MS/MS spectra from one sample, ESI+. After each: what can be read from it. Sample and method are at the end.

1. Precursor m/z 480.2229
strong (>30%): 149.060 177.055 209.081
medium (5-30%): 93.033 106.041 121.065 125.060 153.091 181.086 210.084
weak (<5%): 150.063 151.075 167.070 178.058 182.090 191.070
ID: Ion C24H34NO9+, likely [M+NH4]+ of C24H30O9; structure open. Estimated probability 0.96. Eluted at 147 s.
Annotated peaks: 93.033 C6H5O+; 121.065 C8H9O+; 125.060 C7H9O2+; 149.060 C9H9O2+; 153.091 C9H13O2+; 177.055 C10H9O3+; 181.086 C10H13O3+; 209.081 C11H13O4+

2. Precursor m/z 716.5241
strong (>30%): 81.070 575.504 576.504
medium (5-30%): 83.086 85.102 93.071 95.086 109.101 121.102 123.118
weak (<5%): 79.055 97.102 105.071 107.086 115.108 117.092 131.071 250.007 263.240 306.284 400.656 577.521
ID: PE 34:2, C39H74NO8P, [M+H]+; phosphatidylethanolamine by its class-specific fragments. Only the total of carbons and double bonds is known. Eluted at 218 s.
Annotated peaks: 81.070 C6H9+; 83.086 C6H11+; 85.102 C6H13+; 95.086 C7H11+; 109.101 C8H13+; 121.102 C9H13+; 575.504 C37H67O4+

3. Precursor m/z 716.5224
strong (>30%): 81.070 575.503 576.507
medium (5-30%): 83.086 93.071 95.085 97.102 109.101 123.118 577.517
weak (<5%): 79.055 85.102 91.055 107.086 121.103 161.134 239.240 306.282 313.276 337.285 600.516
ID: Lipid: PE 34:2 (C39H74NO8P, [M+H]+). Only the total of carbons and double bonds is known. Eluted at 230 s.
Annotated peaks: 81.070 C6H9+; 83.086 C6H11+; 93.071 C7H9+; 95.085 C7H11+; 109.101 C8H13+; 575.503 C37H67O4+; 577.517 C37H69O4+

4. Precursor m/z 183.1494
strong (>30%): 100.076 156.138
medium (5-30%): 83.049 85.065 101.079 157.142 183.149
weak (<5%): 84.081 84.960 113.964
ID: Ion C10H19N2O+, likely [M+H]+ of C10H18N2O; structure open. Estimated probability 0.98. Eluted at 172 s.
Annotated peaks: 83.049 C5H7O+; 85.065 C5H9O+; 100.076 C5H10NO+; 156.138 C9H18NO+; 183.149 C10H19N2O+ (precursor)

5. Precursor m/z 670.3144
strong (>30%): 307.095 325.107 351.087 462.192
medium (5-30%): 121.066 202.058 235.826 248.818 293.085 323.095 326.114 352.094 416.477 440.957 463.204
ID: Unknown. Eluted at 228 s.

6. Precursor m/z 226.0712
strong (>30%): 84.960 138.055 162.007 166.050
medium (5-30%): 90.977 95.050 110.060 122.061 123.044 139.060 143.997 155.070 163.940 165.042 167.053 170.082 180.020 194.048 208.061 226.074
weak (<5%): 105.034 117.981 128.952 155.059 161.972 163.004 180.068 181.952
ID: Ion C10H12NO5+, likely [M+H]+ of C10H11NO5; structure open. Estimated probability 0.97. Eluted at 157 s.
Annotated peaks: 95.050 C6H7O+; 110.060 C6H8NO+; 123.044 C7H7O2+; 138.055 C7H8NO2+; 155.070 C8H11O3+; 165.042 C8H7NO3+•; 166.050 C8H8NO3+; 170.082 C8H12NO3+; 208.061 C10H10NO4+

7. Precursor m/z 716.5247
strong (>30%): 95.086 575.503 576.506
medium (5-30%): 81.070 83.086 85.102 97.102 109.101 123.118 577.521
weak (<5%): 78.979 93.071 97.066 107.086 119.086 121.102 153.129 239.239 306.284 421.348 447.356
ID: Level 3: PE 34:2 | C39H74NO8P | [M+H]+. Sum composition; the individual chains are not resolved. Eluted at 235 s.
Annotated peaks: 81.070 C6H9+; 83.086 C6H11+; 85.102 C6H13+; 93.071 C7H9+; 95.086 C7H11+; 97.102 C7H13+; 109.101 C8H13+; 121.102 C9H13+; 575.503 C37H67O4+; 577.521 C37H69O4+

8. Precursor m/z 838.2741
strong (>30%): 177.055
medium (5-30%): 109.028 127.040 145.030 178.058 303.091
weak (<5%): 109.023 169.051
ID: Smiglaside C (Not validated), COc1cc(C=CC(=O)OCC2OC(CO)(OC3OC(COC(C)=O)C(OC(C)=O)C(O)C3OC(C)=O)C(OC(=O)C=Cc3ccc(O)c(OC)c3)C2O)ccc1O or a close isomer (C38H44O20, [M+NH4]+). Estimated probability 0.98. Eluted at 227 s.
Candidates for C38H44O20 [M+NH4]+, with the chance of each: Smiglaside C (Not validated), COc1cc(C=CC(=O)OCC2OC(CO)(OC3OC(COC(C)=O)C(OC(C)=O)C(O)C3OC(C)=O)C(OC(=O)C=Cc3ccc(O)c(OC)c3)C2O)ccc1O, p=0.35; COc1cc(C=CC(=O)OCC2OC(COC(C)=O)(OC3OC(COC(C)=O)C(O)C(O)C3O)C(OC(=O)C=Cc3ccc(O)c(OC)c3)C2OC(C)=O)ccc1O, p=0.03; none of these, p=0.62
Annotated peaks: 109.028 C6H5O2+; 177.055 C10H9O3+; 303.091 C9H19O11+

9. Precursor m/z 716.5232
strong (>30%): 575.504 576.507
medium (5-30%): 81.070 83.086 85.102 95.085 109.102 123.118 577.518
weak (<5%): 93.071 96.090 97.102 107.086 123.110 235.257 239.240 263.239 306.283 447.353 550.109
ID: [M+H]+ of PE 34:2, C39H74NO8P (rule-based lipid annotation). Sum composition; the individual chains are not resolved. Eluted at 213 s.
Annotated peaks: 81.070 C6H9+; 83.086 C6H11+; 85.102 C6H13+; 93.071 C7H9+; 95.085 C7H11+; 109.102 C8H13+; 575.504 C37H67O4+; 577.518 C37H69O4+

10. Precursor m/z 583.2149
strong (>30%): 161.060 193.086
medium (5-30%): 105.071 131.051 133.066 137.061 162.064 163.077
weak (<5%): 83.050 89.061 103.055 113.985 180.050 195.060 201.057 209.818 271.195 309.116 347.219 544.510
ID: No confident match or formula. Eluted at 194 s.

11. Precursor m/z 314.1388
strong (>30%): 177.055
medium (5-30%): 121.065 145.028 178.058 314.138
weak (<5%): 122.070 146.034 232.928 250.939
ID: Level 2: feruloyltyramine | C18H19NO4 | [M+H]+ | COc1cc(C=CC(=O)NCCc2ccc(O)cc2)ccc1O. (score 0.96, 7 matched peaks). Eluted at 188 s.
Annotated peaks: 121.065 C8H9O+ (piece *CCc1ccc(O)cc1); 145.028 C9H5O2+; 177.055 C10H9O3+ feruloyl acylium; 314.138 C18H20NO4+ (precursor)

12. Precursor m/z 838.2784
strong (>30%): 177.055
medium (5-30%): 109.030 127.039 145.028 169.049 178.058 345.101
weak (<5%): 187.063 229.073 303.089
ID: Smiglaside C (Not validated), COc1cc(C=CC(=O)OCC2OC(CO)(OC3OC(COC(C)=O)C(OC(C)=O)C(O)C3OC(C)=O)C(OC(=O)C=Cc3ccc(O)c(OC)c3)C2O)ccc1O or a close isomer (C38H44O20, [M+NH4]+). Estimated probability 0.95. Eluted at 234 s.
Candidates for C38H44O20 [M+NH4]+, with the chance of each: Smiglaside C (Not validated), COc1cc(C=CC(=O)OCC2OC(CO)(OC3OC(COC(C)=O)C(OC(C)=O)C(O)C3OC(C)=O)C(OC(=O)C=Cc3ccc(O)c(OC)c3)C2O)ccc1O, p=0.34; COc1cc(C=CC(=O)OCC2OC(COC(C)=O)(OC3OC(COC(C)=O)C(O)C(O)C3O)C(OC(=O)C=Cc3ccc(O)c(OC)c3)C2OC(C)=O)ccc1O, p=0.03; none of these, p=0.63
Annotated peaks: 127.039 C6H7O3+; 145.028 C9H5O2+; 169.049 C8H9O4+; 177.055 C10H9O3+; 345.101 C11H21O12+

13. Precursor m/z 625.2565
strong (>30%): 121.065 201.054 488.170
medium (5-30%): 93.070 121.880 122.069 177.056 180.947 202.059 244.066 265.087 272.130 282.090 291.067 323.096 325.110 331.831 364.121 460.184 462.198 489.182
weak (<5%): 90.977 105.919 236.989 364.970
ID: Ion C36H37N2O8+, likely [M+H]+ of C36H36N2O8; structure open. Estimated probability 0.96. Eluted at 209 s.
Candidates for C36H36N2O8 [M+H]+, with the chance of each: Cannabisin D, COc1cc(C2c3cc(O)c(OC)cc3C=C(C(=O)NCCc3ccc(O)cc3)C2C(=O)NCCc2ccc(O)cc2)ccc1O, p=0.10; Grossamide or its isomer, COc1cc(C2Oc3c(OC)cc(C=CC(=O)NCCc4ccc(O)cc4)cc3C2C(=O)NCCc2ccc(O)cc2)ccc1O, p=0.09; Heliotropamide, COc1cc(C=C2C(=O)N(CCc3ccc(O)cc3)C(c3ccc(O)c(OC)c3)C2C(=O)NCCc2ccc(O)cc2)ccc1O, p=0.05; COc1cc(C=C(C(=O)NCCc2ccc(O)cc2)C(=Cc2ccc(O)c(OC)c2)C(=O)NCCc2ccc(O)cc2)ccc1O, p=0.05; COc1cc(C2c3cc(O)c(OC)cc3C(=CC(=O)NCCc3ccc(O)cc3)C2C(=O)NCCc2ccc(O)cc2)ccc1O, p=0.05; none of these, p=0.66
Annotated peaks: 93.070 C7H9+; 121.065 C8H9O+; 201.054 C12H9O3+; 265.087 C17H13O3+; 272.130 C19H16N2+•; 488.170 C28H26NO7+; 489.182 C31H25N2O4+

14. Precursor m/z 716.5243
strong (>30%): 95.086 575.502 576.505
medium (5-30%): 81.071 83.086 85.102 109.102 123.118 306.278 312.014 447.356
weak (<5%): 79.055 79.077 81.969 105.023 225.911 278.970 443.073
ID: PE 34:2, C39H74NO8P, [M+H]+; phosphatidylethanolamine by its class-specific fragments. Eluted at 208 s.
Annotated peaks: 79.055 C6H7+; 81.071 C6H9+; 83.086 C6H11+; 85.102 C6H13+; 95.086 C7H11+; 306.278 C20H36NO+; 575.502 C37H67O4+

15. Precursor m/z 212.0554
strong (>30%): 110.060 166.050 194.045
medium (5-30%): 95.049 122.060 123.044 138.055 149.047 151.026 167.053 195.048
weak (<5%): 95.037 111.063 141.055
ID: The ion is C9H10NO5+. Estimated probability 1.00. Eluted at 128 s.
Annotated peaks: 95.049 C6H7O+; 110.060 C6H8NO+; 122.060 C7H8NO+; 123.044 C7H7O2+; 138.055 C7H8NO2+; 166.050 C8H8NO3+; 194.045 C9H8NO4+

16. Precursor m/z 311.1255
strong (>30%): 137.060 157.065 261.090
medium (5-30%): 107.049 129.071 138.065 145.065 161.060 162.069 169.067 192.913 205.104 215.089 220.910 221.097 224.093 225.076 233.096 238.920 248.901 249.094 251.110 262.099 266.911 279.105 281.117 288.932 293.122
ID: Unknown. Eluted at 163 s.

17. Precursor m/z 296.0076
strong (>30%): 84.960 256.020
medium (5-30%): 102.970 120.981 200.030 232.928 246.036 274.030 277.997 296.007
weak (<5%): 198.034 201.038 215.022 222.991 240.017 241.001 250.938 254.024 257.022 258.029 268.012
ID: Unknown. Eluted at 129 s.

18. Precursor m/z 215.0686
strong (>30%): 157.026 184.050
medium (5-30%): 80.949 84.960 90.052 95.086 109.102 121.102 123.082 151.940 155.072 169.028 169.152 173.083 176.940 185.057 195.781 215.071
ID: The ion is C11H12NaO3+. Another ion of the same compound would help confirm this. Estimated probability 0.94. Eluted at 193 s.
Annotated peaks: 95.086 C7H11+; 157.026 C8H6NaO2+; 184.050 C10H9NaO2+•; 185.057 C10H10NaO2+

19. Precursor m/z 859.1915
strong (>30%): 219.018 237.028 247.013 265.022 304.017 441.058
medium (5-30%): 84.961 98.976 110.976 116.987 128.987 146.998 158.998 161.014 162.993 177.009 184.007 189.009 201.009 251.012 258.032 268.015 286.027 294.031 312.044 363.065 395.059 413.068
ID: Unknown. Eluted at 144 s.

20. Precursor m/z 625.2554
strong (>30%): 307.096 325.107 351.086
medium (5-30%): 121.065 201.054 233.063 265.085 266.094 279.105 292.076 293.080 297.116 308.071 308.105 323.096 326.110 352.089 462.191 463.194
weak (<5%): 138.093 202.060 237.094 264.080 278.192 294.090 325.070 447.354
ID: Grossamide or its isomer, COc1cc(C2Oc3c(OC)cc(C=CC(=O)NCCc4ccc(O)cc4)cc3C2C(=O)NCCc2ccc(O)cc2)ccc1O or a close isomer (C36H36N2O8, [M+H]+). Estimated probability 0.90. Eluted at 228 s.
Candidates for C36H36N2O8 [M+H]+, with the chance of each: Grossamide or its isomer, COc1cc(C2Oc3c(OC)cc(C=CC(=O)NCCc4ccc(O)cc4)cc3C2C(=O)NCCc2ccc(O)cc2)ccc1O, p=0.49; COc1cc(C=C(Oc2ccc(C=CC(=O)NCCc3ccc(O)cc3)cc2OC)C(=O)NCCc2ccc(O)cc2)ccc1O, p=0.03; none of these, p=0.48
Annotated peaks: 121.065 C8H9O+; 201.054 C12H9O3+; 265.085 C17H13O3+; 293.080 C18H13O4+; 307.096 C19H15O4+; 308.105 C19H16O4+•; 325.107 C19H17O5+; 351.086 C20H15O6+; 462.191 C27H28NO6+

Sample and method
Sample origin: Zea mays with Bacillus subtilis
Mass spectrometer: Q-Exactive
Preparation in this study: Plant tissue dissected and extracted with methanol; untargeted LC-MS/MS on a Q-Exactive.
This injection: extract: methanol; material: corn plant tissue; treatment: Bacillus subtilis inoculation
Study: Corn-Bacillus Interaction V
